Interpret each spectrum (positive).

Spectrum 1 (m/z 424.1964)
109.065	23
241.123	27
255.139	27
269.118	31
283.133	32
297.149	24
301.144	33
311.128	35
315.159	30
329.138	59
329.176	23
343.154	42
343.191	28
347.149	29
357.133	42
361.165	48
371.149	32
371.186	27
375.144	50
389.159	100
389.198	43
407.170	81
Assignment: C21H30NO8+; most likely C21H26O8 as [M+NH4]+. No structure assigned. Retention time: 397 s.
Peaks:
  m/z 109.065 C7H9O+
  m/z 241.123 C16H17O2+
  m/z 255.139 C17H19O2+
  m/z 283.133 C18H19O3+
  m/z 297.149 C19H21O3+
  m/z 301.144 C18H21O4+
  m/z 311.128 C19H19O4+
  m/z 315.159 C19H23O4+
  m/z 329.138 C19H21O5+ (loss of C2H9NO3)
  m/z 329.176 C20H25O4+ (loss of CH5NO4)
  m/z 343.154 C20H23O5+ (loss of CH7NO3)
  m/z 347.149 C19H23O6+ (loss of C2H7NO2)
  m/z 357.133 C20H21O6+ (loss of CH9NO2)
  m/z 361.165 C20H25O6+ (loss of CH5NO2)
  m/z 371.149 C21H23O6+ (loss of 2 H2O + NH3)
  m/z 375.144 C20H23O7+ (loss of CH7NO)
  m/z 389.159 C21H25O7+ (loss of H2O + NH3)
  m/z 407.170 C21H27O8+ (loss of NH3)

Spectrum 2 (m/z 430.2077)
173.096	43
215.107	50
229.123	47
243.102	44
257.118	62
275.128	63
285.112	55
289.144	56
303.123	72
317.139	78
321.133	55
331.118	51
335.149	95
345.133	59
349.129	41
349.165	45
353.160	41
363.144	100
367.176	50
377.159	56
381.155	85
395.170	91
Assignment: C20H32NO9+; most likely C20H28O9 as [M+NH4]+. No structure assigned. Retention time: 398 s.
Peaks:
  m/z 173.096 C12H13O+
  m/z 215.107 C14H15O2+
  m/z 229.123 C15H17O2+
  m/z 285.112 C17H17O4+
  m/z 289.144 C17H21O4+
  m/z 303.123 C17H19O5+
  m/z 317.139 C18H21O5+
  m/z 321.133 C17H21O6+
  m/z 331.118 C18H19O6+ (loss of C2H13NO3)
  m/z 335.149 C18H23O6+ (loss of C2H9NO3)
  m/z 345.133 C19H21O6+ (loss of CH11NO3)
  m/z 349.129 C18H21O7+ (loss of C2H11NO2)
  m/z 349.165 C19H25O6+ (loss of CH7NO3)
  m/z 353.160 C18H25O7+ (loss of C2H7NO2)
  m/z 363.144 C19H23O7+ (loss of CH9NO2)
  m/z 367.176 C19H27O7+ (loss of CH5NO2)
  m/z 377.159 C20H25O7+ (loss of 2 H2O + NH3)
  m/z 381.155 C19H25O8+ (loss of CH7NO)
  m/z 395.170 C20H27O8+ (loss of H2O + NH3)

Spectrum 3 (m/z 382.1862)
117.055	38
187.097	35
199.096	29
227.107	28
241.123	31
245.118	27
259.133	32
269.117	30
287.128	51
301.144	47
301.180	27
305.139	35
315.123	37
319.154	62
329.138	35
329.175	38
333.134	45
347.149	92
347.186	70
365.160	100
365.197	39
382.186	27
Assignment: Composition C19H28NO7+; not identified further. Retention time: 398 s.
Peaks:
  m/z 117.055 C5H9O3+
  m/z 187.097 C9H15O4+
  m/z 199.096 C10H15O4+
  m/z 241.123 C16H17O2+
  m/z 245.118 C15H17O3+
  m/z 259.133 C16H19O3+
  m/z 269.117 C17H17O3+
  m/z 287.128 C17H19O4+ (loss of C2H9NO3)
  m/z 301.144 C18H21O4+ (loss of CH7NO3)
  m/z 305.139 C17H21O5+ (loss of C2H7NO2)
  m/z 315.123 C18H19O5+ (loss of CH9NO2)
  m/z 319.154 C18H23O5+ (loss of CH5NO2)
  m/z 329.138 C19H21O5+ (loss of 2 H2O + NH3)
  m/z 333.134 C18H21O6+ (loss of CH7NO)
  m/z 347.149 C19H23O6+ (loss of H2O + NH3)
  m/z 365.160 C19H25O7+ (loss of NH3)
  m/z 382.186 C19H28NO7+ precursor

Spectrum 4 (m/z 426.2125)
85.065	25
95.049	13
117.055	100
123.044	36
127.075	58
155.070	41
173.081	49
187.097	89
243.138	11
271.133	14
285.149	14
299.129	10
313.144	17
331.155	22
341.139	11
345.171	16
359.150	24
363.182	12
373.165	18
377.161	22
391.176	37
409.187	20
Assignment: C21H32NO8+; most likely C21H28O8 as [M+NH4]+. No structure assigned. Retention time: 399 s.
Peaks:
  m/z 85.065 C5H9O+
  m/z 95.049 C6H7O+
  m/z 117.055 C5H9O3+
  m/z 123.044 C7H7O2+
  m/z 127.075 C7H11O2+
  m/z 155.070 C8H11O3+
  m/z 173.081 C8H13O4+
  m/z 187.097 C9H15O4+
  m/z 243.138 C16H19O2+
  m/z 285.149 C18H21O3+
  m/z 299.129 C18H19O4+
  m/z 313.144 C19H21O4+
  m/z 331.155 C19H23O5+ (loss of C2H9NO3)
  m/z 341.139 C20H21O5+ (loss of CH11NO3)
  m/z 345.171 C20H25O5+ (loss of CH7NO3)
  m/z 359.150 C20H23O6+ (loss of CH9NO2)
  m/z 373.165 C21H25O6+ (loss of 2 H2O + NH3)
  m/z 391.176 C21H27O7+ (loss of H2O + NH3)
  m/z 409.187 C21H29O8+ (loss of NH3)

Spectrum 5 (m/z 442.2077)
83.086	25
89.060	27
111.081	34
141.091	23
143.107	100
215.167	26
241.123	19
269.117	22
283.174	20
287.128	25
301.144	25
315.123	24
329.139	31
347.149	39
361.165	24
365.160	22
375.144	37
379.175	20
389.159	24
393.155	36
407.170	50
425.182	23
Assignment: Composition C21H32NO9+; not identified further. Retention time: 399 s.
Peaks:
  m/z 83.086 C6H11+
  m/z 89.060 C4H9O2+
  m/z 111.081 C7H11O+
  m/z 141.091 C8H13O2+
  m/z 143.107 C8H15O2+
  m/z 215.167 C15H21N+•
  m/z 241.123 C16H17O2+
  m/z 301.144 C18H21O4+
  m/z 315.123 C18H19O5+
  m/z 329.139 C19H21O5+
  m/z 347.149 C19H23O6+ (loss of C2H9NO3)
  m/z 361.165 C20H25O6+ (loss of CH7NO3)
  m/z 365.160 C19H25O7+ (loss of C2H7NO2)
  m/z 375.144 C20H23O7+ (loss of CH9NO2)
  m/z 379.175 C20H27O7+ (loss of CH5NO2)
  m/z 389.159 C21H25O7+ (loss of 2 H2O + NH3)
  m/z 393.155 C20H25O8+ (loss of CH7NO)
  m/z 407.170 C21H27O8+ (loss of H2O + NH3)
  m/z 425.182 C21H29O9+ (loss of NH3)

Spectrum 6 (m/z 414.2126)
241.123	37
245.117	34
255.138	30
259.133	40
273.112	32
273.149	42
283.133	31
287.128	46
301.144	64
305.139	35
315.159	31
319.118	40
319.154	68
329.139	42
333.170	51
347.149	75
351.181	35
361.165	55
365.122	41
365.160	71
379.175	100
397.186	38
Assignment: C20H32NO8+; most likely C20H28O8 as [M+NH4]+. No structure assigned. Retention time: 400 s.
Peaks:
  m/z 255.138 C17H19O2+
  m/z 273.149 C17H21O3+
  m/z 283.133 C18H19O3+
  m/z 287.128 C17H19O4+
  m/z 301.144 C18H21O4+
  m/z 305.139 C17H21O5+
  m/z 315.159 C19H23O4+ (loss of CH9NO4)
  m/z 319.118 C17H19O6+ (loss of C3H13NO2)
  m/z 319.154 C18H23O5+ (loss of C2H9NO3)
  m/z 329.139 C19H21O5+ (loss of CH11NO3)
  m/z 333.170 C19H25O5+ (loss of CH7NO3)
  m/z 347.149 C19H23O6+ (loss of CH9NO2)
  m/z 351.181 C19H27O6+ (loss of CH5NO2)
  m/z 361.165 C20H25O6+ (loss of 2 H2O + NH3)
  m/z 365.160 C19H25O7+ (loss of CH7NO)
  m/z 379.175 C20H27O7+ (loss of H2O + NH3)
  m/z 397.186 C20H29O8+ (loss of NH3)

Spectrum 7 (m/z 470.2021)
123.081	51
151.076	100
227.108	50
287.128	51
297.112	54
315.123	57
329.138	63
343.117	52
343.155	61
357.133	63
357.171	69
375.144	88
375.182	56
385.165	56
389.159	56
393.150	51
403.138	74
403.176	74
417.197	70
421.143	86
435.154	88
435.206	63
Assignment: C22H32NO10+; most likely C22H28O10 as [M+NH4]+. No structure assigned. Retention time: 400 s.
Peaks:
  m/z 123.081 C8H11O+
  m/z 151.076 C9H11O2+
  m/z 287.128 C17H19O4+
  m/z 329.138 C19H21O5+
  m/z 343.117 C19H19O6+
  m/z 343.155 C20H23O5+
  m/z 357.133 C20H21O6+
  m/z 357.171 C21H25O5+
  m/z 375.144 C20H23O7+ (loss of C2H9NO3)
  m/z 375.182 C21H27O6+ (loss of CH5NO4)

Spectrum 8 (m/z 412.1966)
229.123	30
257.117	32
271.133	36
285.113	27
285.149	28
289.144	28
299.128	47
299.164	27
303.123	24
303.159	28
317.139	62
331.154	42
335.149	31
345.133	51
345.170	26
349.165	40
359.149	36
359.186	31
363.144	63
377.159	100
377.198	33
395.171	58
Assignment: C20H30NO8+; most likely C20H26O8 as [M+NH4]+. No structure assigned. Retention time: 400 s.
Peaks:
  m/z 229.123 C15H17O2+
  m/z 271.133 C17H19O3+
  m/z 285.113 C17H17O4+
  m/z 285.149 C18H21O3+
  m/z 289.144 C17H21O4+
  m/z 299.128 C18H19O4+
  m/z 299.164 C19H23O3+
  m/z 303.123 C17H19O5+
  m/z 303.159 C18H23O4+
  m/z 317.139 C18H21O5+ (loss of C2H9NO3)
  m/z 331.154 C19H23O5+ (loss of CH7NO3)
  m/z 335.149 C18H23O6+ (loss of C2H7NO2)
  m/z 345.133 C19H21O6+ (loss of CH9NO2)
  m/z 349.165 C19H25O6+ (loss of CH5NO2)
  m/z 359.149 C20H23O6+ (loss of 2 H2O + NH3)
  m/z 363.144 C19H23O7+ (loss of CH7NO)
  m/z 377.159 C20H25O7+ (loss of H2O + NH3)
  m/z 395.171 C20H27O8+ (loss of NH3)

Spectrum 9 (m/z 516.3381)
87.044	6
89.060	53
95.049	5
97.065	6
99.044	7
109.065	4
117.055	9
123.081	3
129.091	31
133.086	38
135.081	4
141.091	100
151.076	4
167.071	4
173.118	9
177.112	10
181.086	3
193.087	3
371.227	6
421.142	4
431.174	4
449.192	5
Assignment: C23H50NO11+; most likely C23H46O11 as [M+NH4]+. No structure assigned. Retention time: 400 s.
Ranked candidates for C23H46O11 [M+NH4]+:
  17% C=CCOCCOCCOCCOCCOCCOCCOCCOCCOCCOCCO
  83% something else
Peaks:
  m/z 87.044 C4H7O2+
  m/z 89.060 C4H9O2+
  m/z 95.049 C6H7O+
  m/z 97.065 C6H9O+
  m/z 99.044 C5H7O2+
  m/z 117.055 C5H9O3+
  m/z 129.091 C7H13O2+
  m/z 133.086 C6H13O3+
  m/z 141.091 C8H13O2+
  m/z 151.076 C9H11O2+
  m/z 173.118 C9H17O3+
  m/z 177.112 C8H17O4+

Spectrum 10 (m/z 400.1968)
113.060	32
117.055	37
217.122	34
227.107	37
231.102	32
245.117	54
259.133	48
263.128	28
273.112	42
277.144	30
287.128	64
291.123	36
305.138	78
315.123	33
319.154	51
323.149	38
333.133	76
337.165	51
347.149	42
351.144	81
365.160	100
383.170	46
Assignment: C19H30NO8+; most likely C19H26O8 as [M+NH4]+. No structure assigned. Retention time: 401 s.
Peaks:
  m/z 113.060 C6H9O2+
  m/z 117.055 C5H9O3+
  m/z 217.122 C14H17O2+
  m/z 259.133 C16H19O3+
  m/z 263.128 C15H19O4+
  m/z 273.112 C16H17O4+
  m/z 277.144 C16H21O4+
  m/z 287.128 C17H19O4+
  m/z 291.123 C16H19O5+
  m/z 305.138 C17H21O5+ (loss of C2H9NO3)
  m/z 315.123 C18H19O5+ (loss of CH11NO3)
  m/z 319.154 C18H23O5+ (loss of CH7NO3)
  m/z 323.149 C17H23O6+ (loss of C2H7NO2)
  m/z 333.133 C18H21O6+ (loss of CH9NO2)
  m/z 337.165 C18H25O6+ (loss of CH5NO2)
  m/z 347.149 C19H23O6+ (loss of 2 H2O + NH3)
  m/z 351.144 C18H23O7+ (loss of CH7NO)
  m/z 365.160 C19H25O7+ (loss of H2O + NH3)
  m/z 383.170 C19H27O8+ (loss of NH3)

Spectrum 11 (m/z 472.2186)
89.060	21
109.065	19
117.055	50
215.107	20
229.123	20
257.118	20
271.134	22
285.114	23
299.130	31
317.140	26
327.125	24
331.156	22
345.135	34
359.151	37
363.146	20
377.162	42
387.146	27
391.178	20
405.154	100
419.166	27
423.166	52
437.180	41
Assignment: C22H34NO10+; most likely C22H30O10 as [M+NH4]+. No structure assigned. Retention time: 402 s.
Peaks:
  m/z 89.060 C4H9O2+
  m/z 109.065 C7H9O+
  m/z 117.055 C5H9O3+
  m/z 215.107 C14H15O2+
  m/z 229.123 C15H17O2+
  m/z 257.118 C16H17O3+
  m/z 405.154 C21H25O8+ (loss of CH9NO2)
  m/z 423.166 C21H27O9+ (loss of CH7NO)
  m/z 437.180 C22H29O9+ (loss of H2O + NH3)

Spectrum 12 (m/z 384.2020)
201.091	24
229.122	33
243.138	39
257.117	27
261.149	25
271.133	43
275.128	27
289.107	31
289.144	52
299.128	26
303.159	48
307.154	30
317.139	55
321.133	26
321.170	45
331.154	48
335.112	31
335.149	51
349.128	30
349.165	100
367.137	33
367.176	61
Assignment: C19H30NO7+; most likely C19H26O7 as [M+NH4]+. No structure assigned. Retention time: 402 s.
Peaks:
  m/z 201.091 C13H13O2+
  m/z 243.138 C16H19O2+
  m/z 257.117 C16H17O3+
  m/z 261.149 C16H21O3+
  m/z 271.133 C17H19O3+
  m/z 275.128 C16H19O4+
  m/z 289.107 C16H17O5+ (loss of C3H13NO2)
  m/z 289.144 C17H21O4+ (loss of C2H9NO3)
  m/z 299.128 C18H19O4+ (loss of CH11NO3)
  m/z 303.159 C18H23O4+ (loss of CH7NO3)
  m/z 307.154 C17H23O5+ (loss of C2H7NO2)
  m/z 317.139 C18H21O5+ (loss of CH9NO2)
  m/z 321.133 C17H21O6+ (loss of C2H9NO)
  m/z 321.170 C18H25O5+ (loss of CH5NO2)
  m/z 331.154 C19H23O5+ (loss of 2 H2O + NH3)
  m/z 335.149 C18H23O6+ (loss of CH7NO)
  m/z 349.165 C19H25O6+ (loss of H2O + NH3)
  m/z 367.176 C19H27O7+ (loss of NH3)

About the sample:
Source given for the study: Ocean Environmental Samples
Mass spectrometer: Q Exactive
Sample metadata: method: Q Exactive
Project: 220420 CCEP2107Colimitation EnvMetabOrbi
